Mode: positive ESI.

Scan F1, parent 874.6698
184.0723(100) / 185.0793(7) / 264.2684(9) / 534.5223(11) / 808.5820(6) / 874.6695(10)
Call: Level 3: PC O-44:7 | C52H92NO7P | [M+H]+. Only the total of carbons and double bonds is known. Observed at 12.0 min.
Peak formulas, by exact mass: 874.6695 C52H93NO7P+ precursor; 534.5223 C35H68NO2+; 264.2684 C18H34N+

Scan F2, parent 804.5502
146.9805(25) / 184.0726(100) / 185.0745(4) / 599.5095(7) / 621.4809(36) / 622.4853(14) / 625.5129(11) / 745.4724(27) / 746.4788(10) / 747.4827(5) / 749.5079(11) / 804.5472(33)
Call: Composition C44H80NNaO8P+; not identified further. Observed at 12.1 min.
Peak formulas, by exact mass: 804.5472 C44H80NNaO8P+ precursor; 146.9805 C2H5NaO4P+

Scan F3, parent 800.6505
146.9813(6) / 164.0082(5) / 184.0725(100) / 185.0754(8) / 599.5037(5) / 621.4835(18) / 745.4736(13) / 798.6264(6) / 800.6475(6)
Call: Likely formula C46H90NO7P ([M+H]+, ion C46H91NO7P+). Likely class: Glycerophospholipids. Observed at 12.1 min.
Peak formulas, by exact mass: 800.6475 C46H91NO7P+ precursor; 621.4835 C34H70O7P+ (loss of C12H21N)

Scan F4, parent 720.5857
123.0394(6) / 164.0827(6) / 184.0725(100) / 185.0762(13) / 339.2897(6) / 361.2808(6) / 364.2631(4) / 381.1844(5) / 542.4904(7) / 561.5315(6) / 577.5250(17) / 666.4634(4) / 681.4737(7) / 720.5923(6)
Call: Lipid: PC O-32:0 (C40H82NO7P, [M+H]+). Observed at 12.6 min.
Peak formulas, by exact mass: 720.5923 C40H83NO7P+ precursor; 339.2897 C21H39O3+

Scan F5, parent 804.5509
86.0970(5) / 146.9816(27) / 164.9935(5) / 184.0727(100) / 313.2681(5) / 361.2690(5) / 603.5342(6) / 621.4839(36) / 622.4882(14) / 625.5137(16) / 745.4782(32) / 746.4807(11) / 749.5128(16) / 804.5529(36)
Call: Composition C44H80NNaO8P+; not identified further. Likely class: Glycerophospholipids. Observed at 12.6 min.
Peak formulas, by exact mass: 804.5529 C44H80NNaO8P+ precursor; 745.4782 C41H71NaO8P+ (loss of C3H9N); 603.5342 C39H71O4+; 146.9816 C2H5NaO4P+; 86.0970 C5H12N+

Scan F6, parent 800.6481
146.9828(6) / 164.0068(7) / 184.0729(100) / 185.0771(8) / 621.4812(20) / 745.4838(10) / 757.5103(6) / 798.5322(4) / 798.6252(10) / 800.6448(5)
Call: Likely formula C46H90NO7P ([M+H]+, ion C46H91NO7P+). Observed at 12.6 min.
Peak formulas, by exact mass: 800.6448 C46H91NO7P+ precursor; 146.9828 C4H4O4P+

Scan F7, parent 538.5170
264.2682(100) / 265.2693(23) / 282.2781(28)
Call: Cer 18:1;O2/16:0, C34H67NO3, [M+H]+; ceramide by its class-specific fragments. Observed at 12.6 min.
Peak formulas, by exact mass: 282.2781 C18H36NO+; 264.2682 C18H34N+

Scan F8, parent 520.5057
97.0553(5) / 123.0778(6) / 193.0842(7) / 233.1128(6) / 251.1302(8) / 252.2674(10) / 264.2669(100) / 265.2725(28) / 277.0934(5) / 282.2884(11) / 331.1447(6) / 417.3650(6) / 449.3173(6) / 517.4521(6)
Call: Level 3: Cer 18:1;O2/16:0 | C34H67NO3 | [M+H-H2O]+. Observed at 12.7 min.
Peak formulas, by exact mass: 264.2669 C18H34N+; 252.2674 C17H34N+

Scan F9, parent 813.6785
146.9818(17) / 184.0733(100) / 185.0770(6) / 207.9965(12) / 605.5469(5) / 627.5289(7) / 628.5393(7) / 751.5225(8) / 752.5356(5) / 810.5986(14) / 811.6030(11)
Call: Likely formula C47H93N2O6P ([M+H]+, ion C47H94N2O6P+). Likely class: Sphingolipids. Observed at 13.0 min.
Peak formulas, by exact mass: 628.5393 C37H75NO4P+ (loss of C10H19NO2)

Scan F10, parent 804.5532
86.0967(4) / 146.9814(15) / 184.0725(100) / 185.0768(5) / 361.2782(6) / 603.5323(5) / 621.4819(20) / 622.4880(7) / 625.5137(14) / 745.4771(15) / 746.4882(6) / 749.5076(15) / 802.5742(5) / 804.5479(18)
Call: Lipid PC 38:7 (C46H78NO8P, [M+H]+); chains and positions are not fixed. Observed at 13.2 min.
Peak formulas, by exact mass: 804.5479 C46H79NO8P+ precursor; 749.5076 C43H74O8P+ (loss of C3H5N); 745.4771 C43H70O8P+ (loss of C3H9N); 621.4819 C34H70O7P+ (loss of C12H9NO); 603.5323 C39H71O4+; 86.0967 C5H12N+

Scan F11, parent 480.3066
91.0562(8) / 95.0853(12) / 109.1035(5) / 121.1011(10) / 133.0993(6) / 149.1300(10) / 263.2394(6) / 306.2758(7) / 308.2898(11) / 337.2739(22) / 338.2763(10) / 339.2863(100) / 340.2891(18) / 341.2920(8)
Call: Fragments are those of a lysophosphatidylethanolamine. Mass fits LPE 18:1, C23H46NO7P, as [M+H]+. Observed at 13.2 min.
Peak formulas, by exact mass: 337.2739 C21H37O3+ (loss of C2H10NO4P); 121.1011 C9H13+; 95.0853 C7H11+

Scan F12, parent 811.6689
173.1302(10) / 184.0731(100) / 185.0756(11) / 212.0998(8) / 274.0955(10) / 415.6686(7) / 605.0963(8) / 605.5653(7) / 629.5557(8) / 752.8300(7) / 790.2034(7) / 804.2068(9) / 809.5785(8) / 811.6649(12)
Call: sphingomyelin; SM 42:3;O2; C47H91N2O6P; [M+H]+. Observed at 13.5 min.
Peak formulas, by exact mass: 811.6649 C47H92N2O6P+ precursor; 274.0955 C12H19O5P+•

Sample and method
Organism: Homo sapiens
Instrument: maXis
Study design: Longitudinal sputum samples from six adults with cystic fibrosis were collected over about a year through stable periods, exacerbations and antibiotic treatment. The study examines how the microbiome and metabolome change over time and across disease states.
Sample: method: Bruker maXis Impact II, C18 reversed-phase LC-MS/MS; extract: ethyl acetate and methanol; material: sputum; clinical group: cystic fibrosis
Data set: Longitudinal CF Sputum Samples
MassIVE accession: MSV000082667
